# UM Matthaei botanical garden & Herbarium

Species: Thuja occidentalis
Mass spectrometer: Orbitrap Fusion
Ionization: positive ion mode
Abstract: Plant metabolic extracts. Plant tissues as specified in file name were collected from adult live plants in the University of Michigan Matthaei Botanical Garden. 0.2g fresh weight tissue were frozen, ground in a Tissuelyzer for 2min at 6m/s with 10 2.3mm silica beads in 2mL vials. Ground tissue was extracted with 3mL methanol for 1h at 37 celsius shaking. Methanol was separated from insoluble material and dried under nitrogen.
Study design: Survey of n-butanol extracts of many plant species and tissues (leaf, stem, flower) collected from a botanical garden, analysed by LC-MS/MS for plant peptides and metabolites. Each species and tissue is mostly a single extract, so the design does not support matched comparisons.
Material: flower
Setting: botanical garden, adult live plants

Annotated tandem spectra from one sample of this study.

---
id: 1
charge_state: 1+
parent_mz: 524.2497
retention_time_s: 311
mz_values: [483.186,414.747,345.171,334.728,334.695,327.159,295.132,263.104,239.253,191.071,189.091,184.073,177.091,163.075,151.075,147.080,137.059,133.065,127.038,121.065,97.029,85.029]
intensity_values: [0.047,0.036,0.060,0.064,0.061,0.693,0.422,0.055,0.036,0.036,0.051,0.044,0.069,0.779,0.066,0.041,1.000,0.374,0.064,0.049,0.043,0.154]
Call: C26H38NO10+; most likely C26H34O10 as [M+NH4]+. No structure assigned.
Peak assignments: 85.029 C4H5O2+; 97.029 C5H5O2+; 121.065 C8H9O+; 127.038 C6H7O3+; 133.065 C9H9O+; 137.059 C8H9O2+; 147.080 C10H11O+; 151.075 C9H11O2+; 163.075 C10H11O2+; 177.091 C11H13O2+; 189.091 C12H13O2+; 327.159 C20H23O4+; 345.171 C20H25O5+

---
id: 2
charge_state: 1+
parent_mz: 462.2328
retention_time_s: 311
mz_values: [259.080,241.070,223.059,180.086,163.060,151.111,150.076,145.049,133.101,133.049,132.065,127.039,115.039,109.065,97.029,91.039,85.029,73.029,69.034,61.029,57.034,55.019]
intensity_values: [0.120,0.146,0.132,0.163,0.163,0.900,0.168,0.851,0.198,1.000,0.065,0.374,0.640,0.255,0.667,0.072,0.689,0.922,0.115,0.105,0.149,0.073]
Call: C21H36NO10+; most likely C21H32O10 as [M+NH4]+. No structure assigned.
Possible structures for C21H32O10 [M+NH4]+ (probability): Cc1ccc(C(C)C)cc1OC1OC(COC2OCC(O)C(O)C2O)C(O)C(O)C1O (in silico) (5%); Cc1ccc(C(C)C)c(OC2OC(COC3OCC(O)C(O)C3O)C(O)C(O)C2O)c1 (in silico) (5%); other (90%)
Peak assignments: 55.019 C3H3O+; 57.034 C3H5O+; 61.029 C2H5O2+; 69.034 C4H5O+; 73.029 C3H5O2+; 85.029 C4H5O2+; 91.039 C3H7O3+; 97.029 C5H5O2+; 109.065 C7H9O+; 115.039 C5H7O3+; 127.039 C6H7O3+; 133.049 C5H9O4+; 133.101 C10H13+; 145.049 C6H9O4+; 150.076 C5H12NO4+; 151.111 C10H15O+; 163.060 C6H11O5+; 180.086 C6H14NO5+; 223.059 C11H11O5+; 241.070 C11H13O6+; 259.080 C11H15O7+

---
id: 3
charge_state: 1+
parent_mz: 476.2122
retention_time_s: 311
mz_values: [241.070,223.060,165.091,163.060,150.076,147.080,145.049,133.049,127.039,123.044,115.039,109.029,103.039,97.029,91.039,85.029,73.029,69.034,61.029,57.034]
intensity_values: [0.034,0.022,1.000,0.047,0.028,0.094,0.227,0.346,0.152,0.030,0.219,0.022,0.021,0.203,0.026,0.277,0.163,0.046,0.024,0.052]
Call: C21H34NO11+; most likely C21H30O11 as [M+NH4]+. No structure assigned. Class: Organooxygen compounds.
Possible structures for C21H30O11 [M+NH4]+ (probability): Gein, C=CCc1ccc(OC2OC(COC3OCC(O)C(O)C3O)C(O)C(O)C2O)c(OC)c1 (44%); other (56%)
Peak assignments: 57.034 C3H5O+; 69.034 C4H5O+; 73.029 C3H5O2+; 85.029 C4H5O2+; 97.029 C5H5O2+; 115.039 C5H7O3+; 127.039 C6H7O3+; 133.049 C5H9O4+; 145.049 C6H9O4+; 147.080 C10H11O+; 163.060 C6H11O5+; 165.091 C10H13O2+

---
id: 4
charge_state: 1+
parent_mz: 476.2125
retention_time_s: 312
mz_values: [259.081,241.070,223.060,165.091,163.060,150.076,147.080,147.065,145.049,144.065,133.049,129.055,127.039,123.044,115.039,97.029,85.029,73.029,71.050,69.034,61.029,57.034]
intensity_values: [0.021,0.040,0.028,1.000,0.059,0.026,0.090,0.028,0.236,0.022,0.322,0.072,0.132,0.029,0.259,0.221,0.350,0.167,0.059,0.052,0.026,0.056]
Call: C21H34NO11+; most likely C21H30O11 as [M+NH4]+. No structure assigned. Class: Organooxygen compounds.
Possible structures for C21H30O11 [M+NH4]+ (probability): Gein, C=CCc1ccc(OC2OC(COC3OCC(O)C(O)C3O)C(O)C(O)C2O)c(OC)c1 (44%); other (56%)
Peak assignments: 57.034 C3H5O+; 69.034 C4H5O+; 71.050 C4H7O+; 73.029 C3H5O2+; 85.029 C4H5O2+; 97.029 C5H5O2+; 115.039 C5H7O3+; 127.039 C6H7O3+; 129.055 C6H9O3+; 133.049 C5H9O4+; 145.049 C6H9O4+; 147.080 C10H11O+; 163.060 C6H11O5+; 165.091 C10H13O2+

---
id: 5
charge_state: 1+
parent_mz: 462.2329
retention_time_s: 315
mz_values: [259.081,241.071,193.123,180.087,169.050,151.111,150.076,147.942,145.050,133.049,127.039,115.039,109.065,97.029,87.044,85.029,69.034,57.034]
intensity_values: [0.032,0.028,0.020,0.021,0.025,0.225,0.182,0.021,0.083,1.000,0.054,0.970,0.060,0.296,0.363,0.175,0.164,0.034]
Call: C21H36NO10+; most likely C21H32O10 as [M+NH4]+. No structure assigned.
Possible structures for C21H32O10 [M+NH4]+ (probability): Cc1ccc(C(C)C)c(OC2OC(COC3OCC(O)(CO)C3O)C(O)C(O)C2O)c1 (24%); Cc1ccc(C(C)C)cc1OC1OC(COC2OCC(O)(CO)C2O)C(O)C(O)C1O (in silico) (6%); other (70%)
Peak assignments: 69.034 C4H5O+; 85.029 C4H5O2+; 87.044 C4H7O2+; 97.029 C5H5O2+; 109.065 C7H9O+; 115.039 C5H7O3+; 127.039 C6H7O3+; 133.049 C5H9O4+; 145.050 C6H9O4+; 150.076 C5H12NO4+; 151.111 C10H15O+

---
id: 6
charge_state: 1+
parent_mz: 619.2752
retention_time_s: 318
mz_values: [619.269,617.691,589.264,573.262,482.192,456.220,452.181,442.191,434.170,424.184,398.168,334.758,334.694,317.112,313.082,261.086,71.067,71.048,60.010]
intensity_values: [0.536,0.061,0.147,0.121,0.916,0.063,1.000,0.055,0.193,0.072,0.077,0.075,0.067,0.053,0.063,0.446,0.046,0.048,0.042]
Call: Unassigned.

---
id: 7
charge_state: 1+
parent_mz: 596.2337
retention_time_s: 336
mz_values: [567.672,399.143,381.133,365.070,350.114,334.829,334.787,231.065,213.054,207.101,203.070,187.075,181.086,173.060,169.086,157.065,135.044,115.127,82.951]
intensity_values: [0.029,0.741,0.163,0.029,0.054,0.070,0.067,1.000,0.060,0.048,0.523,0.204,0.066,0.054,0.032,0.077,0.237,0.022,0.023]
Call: C28H38NO13+; most likely C28H34O13 as [M+NH4]+. No structure assigned. Class: Lignan glycosides.
Possible structures for C28H34O13 [M+NH4]+ (probability): Podorhizol beta-glucoside, COc1cc(C(OC2OC(CO)C(O)C(O)C2O)C2C(=O)OCC2Cc2ccc3c(c2)OCO3)cc(OC)c1OC (44%); COc1cc(C2c3cc4c(cc3CC(CO)C2C(=O)OC2OC(CO)C(O)C(O)C2O)OCO4)cc(OC)c1OC (5%); other (51%)
Peak assignments: 135.044 C8H7O2+; 157.065 C11H9O+; 173.060 C11H9O2+; 181.086 C10H13O3+; 187.075 C12H11O2+; 203.070 C12H11O3+; 207.101 C12H15O3+; 213.054 C13H9O3+; 231.065 C13H11O4+; 399.143 C22H23O7+

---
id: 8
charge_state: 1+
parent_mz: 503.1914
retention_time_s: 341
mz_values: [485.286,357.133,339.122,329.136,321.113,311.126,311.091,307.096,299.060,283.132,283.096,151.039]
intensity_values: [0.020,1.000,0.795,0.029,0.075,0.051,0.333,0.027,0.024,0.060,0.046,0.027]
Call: The ion is C26H31O10+.
Peak assignments: 283.096 C17H15O4+; 283.132 C18H19O3+; 311.091 C18H15O5+; 311.126 C19H19O4+; 321.113 C20H17O4+; 339.122 C20H19O5+; 357.133 C20H21O6+

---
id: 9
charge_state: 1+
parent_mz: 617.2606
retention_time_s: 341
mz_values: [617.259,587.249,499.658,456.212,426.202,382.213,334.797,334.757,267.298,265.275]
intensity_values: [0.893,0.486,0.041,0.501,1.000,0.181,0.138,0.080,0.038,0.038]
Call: Unassigned.

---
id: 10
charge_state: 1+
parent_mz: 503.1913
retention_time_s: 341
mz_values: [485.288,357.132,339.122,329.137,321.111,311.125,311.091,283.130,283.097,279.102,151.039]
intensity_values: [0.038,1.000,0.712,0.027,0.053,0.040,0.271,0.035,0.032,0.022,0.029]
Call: The ion is C26H31O10+.
Peak assignments: 311.091 C18H15O5+; 321.111 C20H17O4+; 339.122 C20H19O5+; 357.132 C20H21O6+

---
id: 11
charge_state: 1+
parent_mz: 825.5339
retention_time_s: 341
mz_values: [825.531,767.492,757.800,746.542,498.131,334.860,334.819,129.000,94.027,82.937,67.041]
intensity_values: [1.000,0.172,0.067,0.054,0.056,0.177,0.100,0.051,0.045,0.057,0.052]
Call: Not annotated.

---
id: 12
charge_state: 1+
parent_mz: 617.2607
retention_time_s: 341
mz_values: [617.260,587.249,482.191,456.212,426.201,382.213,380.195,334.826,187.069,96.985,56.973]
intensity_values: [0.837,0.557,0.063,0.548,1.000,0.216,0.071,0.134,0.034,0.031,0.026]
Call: Unassigned.

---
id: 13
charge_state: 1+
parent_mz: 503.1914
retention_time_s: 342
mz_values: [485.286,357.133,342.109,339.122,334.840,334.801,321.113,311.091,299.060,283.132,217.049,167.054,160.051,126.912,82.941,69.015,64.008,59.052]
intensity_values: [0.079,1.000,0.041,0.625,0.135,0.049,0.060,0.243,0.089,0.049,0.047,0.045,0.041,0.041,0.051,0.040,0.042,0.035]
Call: The ion is C26H31O10+.
Peak assignments: 167.054 C5H11O6+; 217.049 C12H9O4+; 283.132 C18H19O3+; 311.091 C18H15O5+; 321.113 C20H17O4+; 339.122 C20H19O5+; 357.133 C20H21O6+

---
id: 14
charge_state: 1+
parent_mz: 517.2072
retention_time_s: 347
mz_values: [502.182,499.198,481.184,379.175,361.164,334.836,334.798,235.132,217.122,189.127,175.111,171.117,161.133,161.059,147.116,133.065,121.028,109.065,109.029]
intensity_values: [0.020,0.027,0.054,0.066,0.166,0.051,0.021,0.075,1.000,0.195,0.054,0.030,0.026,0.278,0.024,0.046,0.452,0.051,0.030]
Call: The ion is C27H33O10+.
Peak assignments: 109.065 C7H9O+; 121.028 C7H5O2+; 133.065 C9H9O+; 161.059 C10H9O2+; 175.111 C12H15O+; 189.127 C13H17O+; 217.122 C14H17O2+; 235.132 C14H19O3+; 361.164 C20H25O6+; 379.175 C20H27O7+; 481.184 C27H29O8+

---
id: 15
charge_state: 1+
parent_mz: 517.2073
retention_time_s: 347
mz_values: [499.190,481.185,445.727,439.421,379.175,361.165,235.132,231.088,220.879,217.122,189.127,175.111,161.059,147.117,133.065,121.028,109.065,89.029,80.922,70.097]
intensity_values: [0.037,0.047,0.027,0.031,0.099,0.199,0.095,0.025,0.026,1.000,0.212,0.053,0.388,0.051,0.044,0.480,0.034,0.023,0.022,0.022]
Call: The ion is C27H33O10+.
Peak assignments: 121.028 C7H5O2+; 133.065 C9H9O+; 147.117 C11H15+; 161.059 C10H9O2+; 175.111 C12H15O+; 189.127 C13H17O+; 217.122 C14H17O2+; 235.132 C14H19O3+; 361.165 C20H25O6+; 379.175 C20H27O7+; 481.185 C27H29O8+

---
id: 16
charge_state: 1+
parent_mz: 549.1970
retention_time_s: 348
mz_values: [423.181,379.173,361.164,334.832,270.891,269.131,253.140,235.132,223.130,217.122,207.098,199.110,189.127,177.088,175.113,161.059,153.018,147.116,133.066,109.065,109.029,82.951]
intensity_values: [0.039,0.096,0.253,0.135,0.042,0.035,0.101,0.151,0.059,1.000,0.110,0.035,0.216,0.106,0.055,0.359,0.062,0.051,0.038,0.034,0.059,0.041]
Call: The ion is C27H33O12+.
Peak assignments: 109.029 C6H5O2+; 147.116 C11H15+; 153.018 C7H5O4+; 161.059 C10H9O2+; 175.113 C12H15O+; 189.127 C13H17O+; 217.122 C14H17O2+; 361.164 C20H25O6+; 379.173 C20H27O7+

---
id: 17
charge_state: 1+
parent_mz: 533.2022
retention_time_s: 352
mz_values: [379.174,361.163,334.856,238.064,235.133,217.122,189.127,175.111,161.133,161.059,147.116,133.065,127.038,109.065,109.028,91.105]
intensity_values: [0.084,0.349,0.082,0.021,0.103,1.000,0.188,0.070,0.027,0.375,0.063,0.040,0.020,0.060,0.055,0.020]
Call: The ion is C27H33O11+.
Peak assignments: 109.028 C6H5O2+; 109.065 C7H9O+; 133.065 C9H9O+; 147.116 C11H15+; 161.059 C10H9O2+; 175.111 C12H15O+; 189.127 C13H17O+; 217.122 C14H17O2+; 235.133 C14H19O3+; 361.163 C20H25O6+; 379.174 C20H27O7+

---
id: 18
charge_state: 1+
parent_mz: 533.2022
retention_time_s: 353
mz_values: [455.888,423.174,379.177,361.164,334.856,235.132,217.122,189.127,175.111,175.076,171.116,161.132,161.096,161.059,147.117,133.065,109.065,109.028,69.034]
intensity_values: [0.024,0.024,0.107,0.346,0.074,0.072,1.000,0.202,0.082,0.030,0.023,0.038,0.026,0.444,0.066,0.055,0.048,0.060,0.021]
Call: The ion is C27H33O11+.
Peak assignments: 109.028 C6H5O2+; 109.065 C7H9O+; 133.065 C9H9O+; 147.117 C11H15+; 161.059 C10H9O2+; 175.111 C12H15O+; 189.127 C13H17O+; 217.122 C14H17O2+; 235.132 C14H19O3+; 361.164 C20H25O6+; 379.177 C20H27O7+

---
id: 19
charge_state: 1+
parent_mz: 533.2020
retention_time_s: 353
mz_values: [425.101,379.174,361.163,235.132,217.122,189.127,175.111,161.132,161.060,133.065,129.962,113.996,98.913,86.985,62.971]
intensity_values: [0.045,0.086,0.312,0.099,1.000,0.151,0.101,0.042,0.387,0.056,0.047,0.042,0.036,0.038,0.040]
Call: The ion is C27H33O11+.
Peak assignments: 133.065 C9H9O+; 161.060 C10H9O2+; 161.132 C12H17+; 175.111 C12H15O+; 189.127 C13H17O+; 217.122 C14H17O2+; 235.132 C14H19O3+; 361.163 C20H25O6+; 379.174 C20H27O7+

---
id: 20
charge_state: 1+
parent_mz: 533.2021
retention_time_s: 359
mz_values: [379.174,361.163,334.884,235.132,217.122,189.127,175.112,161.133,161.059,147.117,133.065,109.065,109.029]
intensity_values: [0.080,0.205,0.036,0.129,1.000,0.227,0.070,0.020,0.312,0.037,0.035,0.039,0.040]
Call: The ion is C27H33O11+.
Peak assignments: 109.029 C6H5O2+; 161.059 C10H9O2+; 175.112 C12H15O+; 189.127 C13H17O+; 217.122 C14H17O2+; 235.132 C14H19O3+; 361.163 C20H25O6+; 379.174 C20H27O7+
